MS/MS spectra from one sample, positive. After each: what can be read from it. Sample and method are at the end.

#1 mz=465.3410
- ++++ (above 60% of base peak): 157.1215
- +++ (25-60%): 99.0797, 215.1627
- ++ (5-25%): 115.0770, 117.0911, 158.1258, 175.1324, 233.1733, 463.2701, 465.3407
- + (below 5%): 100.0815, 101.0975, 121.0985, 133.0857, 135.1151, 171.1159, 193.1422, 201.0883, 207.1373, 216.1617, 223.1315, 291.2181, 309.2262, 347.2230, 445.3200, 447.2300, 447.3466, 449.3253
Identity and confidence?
The ion is C24H49O8+. Estimated probability 0.98. tR 5.5 min.
Assigned peaks: m/z 465.3407 C24H49O8+ (precursor) | m/z 233.1733 C12H25O4+ | m/z 215.1627 C12H23O3+ | m/z 193.1422 C9H21O4+ | m/z 175.1324 C9H19O3+ | m/z 171.1159 C13H15+ | m/z 157.1215 C9H17O2+ | m/z 117.0911 C6H13O2+ | m/z 99.0797 C6H11O+

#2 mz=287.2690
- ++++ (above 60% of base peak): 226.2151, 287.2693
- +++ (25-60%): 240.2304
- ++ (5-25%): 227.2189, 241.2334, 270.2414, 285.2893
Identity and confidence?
C16H35N2O2+; most likely C16H34N2O2 as [M+H]+. No structure assigned. Estimated probability 0.95. tR 4.9 min.
Ranked candidates for C16H34N2O2 [M+H]+: 47% N-[2-(2-hydroxyethylamino)ethyl]dodecanamide, CCCCCCCCCCCC(=O)NCCNCCO | 5% N-(2-aminoethyl)-N-(2-hydroxyethyl)dodecanamide, CCCCCCCCCCCC(=O)N(CCN)CCO | 48% other
Assigned peaks: m/z 287.2693 C16H35N2O2+ (precursor) | m/z 270.2414 C16H32NO2+ (NH3 lost) | m/z 240.2304 C15H30NO+ (CH5NO lost) | m/z 226.2151 C14H28NO+ (C2H7NO lost)

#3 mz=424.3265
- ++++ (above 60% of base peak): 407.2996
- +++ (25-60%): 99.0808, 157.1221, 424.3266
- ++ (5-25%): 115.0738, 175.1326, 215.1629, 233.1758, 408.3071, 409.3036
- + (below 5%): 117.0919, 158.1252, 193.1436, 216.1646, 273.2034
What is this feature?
C21H46NO7+; most likely C21H42O7 as [M+NH4]+. No structure assigned. Likely class: Organooxygen compounds. Estimated probability 0.94. tR 5.1 min.
Ranked candidates for C21H42O7 [M+NH4]+: 48% C=CCOCC(C)OCC(C)OCC(C)OCC(C)OCC(C)OCC(C)O | 3% 1,5,9,13,17,21,25-heptaoxacyclooctacosane, C1COCCCOCCCOCCCOCCCOCCCOCCCOC1 | 49% other
Assigned peaks: m/z 424.3266 C21H46NO7+ (precursor) | m/z 407.2996 C21H43O7+ (NH3 lost) | m/z 215.1629 C12H23O3+ | m/z 175.1326 C9H19O3+ | m/z 157.1221 C9H17O2+ | m/z 115.0738 C6H11O2+ | m/z 99.0808 C6H11O+

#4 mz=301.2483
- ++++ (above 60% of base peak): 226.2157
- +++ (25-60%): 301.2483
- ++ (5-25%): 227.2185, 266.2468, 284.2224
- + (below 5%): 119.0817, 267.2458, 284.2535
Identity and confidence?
C16H33N2O3+; most likely C16H32N2O3 as [M+H]+. No structure assigned. Estimated probability 0.98. tR 4.8 min.
Ranked candidates for C16H32N2O3 [M+H]+: 15% 2-[2-(dodecanoylamino)ethylamino]acetic acid, CCCCCCCCCCCC(=O)NCCNCC(=O)O | 85% other
Assigned peaks: m/z 301.2483 C16H33N2O3+ (precursor) | m/z 284.2224 C16H30NO3+ (NH3 lost) | m/z 226.2157 C14H28NO+ (C2H5NO2 lost)

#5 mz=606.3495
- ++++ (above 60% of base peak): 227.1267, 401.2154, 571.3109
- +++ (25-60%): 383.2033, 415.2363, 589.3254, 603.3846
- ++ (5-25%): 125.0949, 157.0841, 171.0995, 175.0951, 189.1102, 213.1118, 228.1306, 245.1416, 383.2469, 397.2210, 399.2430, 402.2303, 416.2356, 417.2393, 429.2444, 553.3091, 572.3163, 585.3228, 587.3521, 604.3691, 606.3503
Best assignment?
The ion is C29H52NO12+. Estimated probability 0.98. tR 5.3 min.
Assigned peaks: m/z 606.3503 C29H52NO12+ (precursor) | m/z 571.3109 C29H47O11+ (H2O + NH3 lost) | m/z 429.2444 C22H37O8+ | m/z 402.2303 C16H36NO10+ | m/z 401.2154 C20H33O8+ | m/z 397.2210 C21H33O7+ | m/z 383.2033 C20H31O7+ | m/z 245.1416 C15H19NO2+• | m/z 227.1267 C12H19O4+ | m/z 213.1118 C11H17O4+ | m/z 189.1102 C9H17O4+ | m/z 175.0951 C8H15O4+ | m/z 171.0995 C9H15O3+ | m/z 157.0841 C8H13O3+ | m/z 125.0949 C8H13O+

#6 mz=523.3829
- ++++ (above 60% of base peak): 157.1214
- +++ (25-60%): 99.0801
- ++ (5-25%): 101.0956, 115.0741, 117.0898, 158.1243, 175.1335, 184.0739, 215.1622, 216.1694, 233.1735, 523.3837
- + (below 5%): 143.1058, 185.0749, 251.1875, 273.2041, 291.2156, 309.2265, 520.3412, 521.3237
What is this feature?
C27H55O9+; most likely C27H54O9 as [M+H]+. No structure assigned. Estimated probability 0.95. tR 5.9 min.
Ranked candidates for C27H54O9 [M+H]+: 14% C=CCOCC(C)OCC(C)OCC(C)OCC(C)OCC(C)OCC(C)OCC(C)OCC(C)O (in silico) | 4% C=CCOC(C)COC(C)COC(C)COC(C)COC(C)COC(C)COC(C)COC(C)CO (in silico) | 82% other
Assigned peaks: m/z 523.3837 C27H55O9+ (precursor) | m/z 233.1735 C12H25O4+ | m/z 215.1622 C12H23O3+ | m/z 157.1214 C9H17O2+ | m/z 143.1058 C8H15O2+ | m/z 117.0898 C6H13O2+ | m/z 115.0741 C6H11O2+ | m/z 101.0956 C6H13O+ | m/z 99.0801 C6H11O+

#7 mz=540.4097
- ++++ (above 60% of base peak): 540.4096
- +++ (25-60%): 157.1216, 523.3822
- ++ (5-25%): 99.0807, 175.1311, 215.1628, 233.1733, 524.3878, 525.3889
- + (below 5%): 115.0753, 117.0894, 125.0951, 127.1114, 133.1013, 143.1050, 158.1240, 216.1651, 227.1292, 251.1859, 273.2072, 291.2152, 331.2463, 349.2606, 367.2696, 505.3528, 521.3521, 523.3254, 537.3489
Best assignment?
C27H58NO9+; most likely C27H54O9 as [M+NH4]+. No structure assigned. Estimated probability 0.93. tR 5.8 min.
Ranked candidates for C27H54O9 [M+NH4]+: 14% C=CCOCC(C)OCC(C)OCC(C)OCC(C)OCC(C)OCC(C)OCC(C)OCC(C)O (in silico) | 8% CCC(C)(C)C(=O)OCCCOCCCOCCCOCCCOCCCOCCCOCCCO | 6% C=CCOC(C)COC(C)COC(C)COC(C)COC(C)COC(C)COC(C)COC(C)CO (in silico) | 72% other
Assigned peaks: m/z 540.4096 C27H58NO9+ (precursor) | m/z 523.3822 C27H55O9+ (NH3 lost) | m/z 367.2696 C18H39O7+ | m/z 291.2152 C15H31O5+ | m/z 233.1733 C12H25O4+ | m/z 215.1628 C12H23O3+ | m/z 175.1311 C9H19O3+ | m/z 157.1216 C9H17O2+ | m/z 143.1050 C8H15O2+ | m/z 127.1114 C8H15O+ | m/z 125.0951 C8H13O+ | m/z 117.0894 C6H13O2+ | m/z 115.0753 C6H11O2+ | m/z 99.0807 C6H11O+

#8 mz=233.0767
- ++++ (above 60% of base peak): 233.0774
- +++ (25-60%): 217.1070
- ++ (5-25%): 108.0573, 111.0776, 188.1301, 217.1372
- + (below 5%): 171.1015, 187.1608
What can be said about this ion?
Unassigned. tR 5.1 min.

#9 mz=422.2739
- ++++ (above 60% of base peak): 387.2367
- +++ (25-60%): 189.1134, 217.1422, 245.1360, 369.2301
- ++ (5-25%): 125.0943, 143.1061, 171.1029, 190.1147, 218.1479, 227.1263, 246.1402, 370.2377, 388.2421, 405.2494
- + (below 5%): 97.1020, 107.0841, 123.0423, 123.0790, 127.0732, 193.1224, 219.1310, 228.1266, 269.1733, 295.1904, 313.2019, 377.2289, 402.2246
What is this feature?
The ion is C20H40NO8+. Estimated probability 1.00. tR 4.3 min.
Assigned peaks: m/z 387.2367 C20H35O7+ (H2O + NH3 lost) | m/z 245.1360 C12H21O5+ | m/z 227.1263 C12H19O4+ | m/z 217.1422 C11H21O4+ | m/z 189.1134 C12H15NO+• | m/z 143.1061 C8H15O2+ | m/z 125.0943 C8H13O+

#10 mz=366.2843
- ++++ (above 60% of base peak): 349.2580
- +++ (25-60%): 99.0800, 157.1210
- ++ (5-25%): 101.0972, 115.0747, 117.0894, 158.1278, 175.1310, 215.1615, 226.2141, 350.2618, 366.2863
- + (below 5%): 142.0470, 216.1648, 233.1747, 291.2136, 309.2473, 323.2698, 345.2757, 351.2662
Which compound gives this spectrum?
The ion is C18H40NO6+. Estimated probability 0.99. tR 4.7 min.
Assigned peaks: m/z 366.2863 C18H40NO6+ (precursor) | m/z 349.2580 C18H37O6+ (NH3 lost) | m/z 233.1747 C12H25O4+ | m/z 175.1310 C9H19O3+ | m/z 157.1210 C9H17O2+ | m/z 117.0894 C6H13O2+ | m/z 115.0747 C6H11O2+ | m/z 99.0800 C6H11O+

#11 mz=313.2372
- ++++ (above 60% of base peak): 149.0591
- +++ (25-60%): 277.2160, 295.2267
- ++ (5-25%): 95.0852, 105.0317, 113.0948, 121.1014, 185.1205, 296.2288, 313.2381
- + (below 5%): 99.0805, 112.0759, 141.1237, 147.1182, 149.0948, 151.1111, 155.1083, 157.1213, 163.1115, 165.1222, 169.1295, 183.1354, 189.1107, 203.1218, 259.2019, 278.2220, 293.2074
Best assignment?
C18H33O4+; most likely C18H32O4 as [M+H]+. No structure assigned. Estimated probability 0.79. tR 5.8 min.
Assigned peaks: m/z 313.2381 C18H33O4+ (precursor) | m/z 295.2267 C18H31O3+ (H2O lost) | m/z 277.2160 C18H29O2+ (2 H2O lost) | m/z 149.0591 C9H9O2+ | m/z 121.1014 C9H13+ | m/z 113.0948 C7H13O+ | m/z 105.0317 C7H5O+ | m/z 95.0852 C7H11+

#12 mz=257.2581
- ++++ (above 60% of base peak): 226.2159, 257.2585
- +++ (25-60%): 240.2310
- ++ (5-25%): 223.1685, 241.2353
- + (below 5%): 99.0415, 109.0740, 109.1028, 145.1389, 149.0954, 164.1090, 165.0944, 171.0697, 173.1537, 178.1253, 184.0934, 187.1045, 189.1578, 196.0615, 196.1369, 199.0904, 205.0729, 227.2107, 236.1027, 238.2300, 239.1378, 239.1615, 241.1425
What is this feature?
C15H33N2O+; most likely C15H32N2O as [M+H]+. No structure assigned. Estimated probability 0.95. tR 4.8 min.
Assigned peaks: m/z 257.2585 C15H33N2O+ (precursor) | m/z 240.2310 C15H30NO+ (NH3 lost) | m/z 227.2107 C13H27N2O+ (C2H6 lost) | m/z 226.2159 C14H28NO+ (CH5N lost)

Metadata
Species named by the depositors: Homo sapiens
Mass spectrometer: maXis
Preparation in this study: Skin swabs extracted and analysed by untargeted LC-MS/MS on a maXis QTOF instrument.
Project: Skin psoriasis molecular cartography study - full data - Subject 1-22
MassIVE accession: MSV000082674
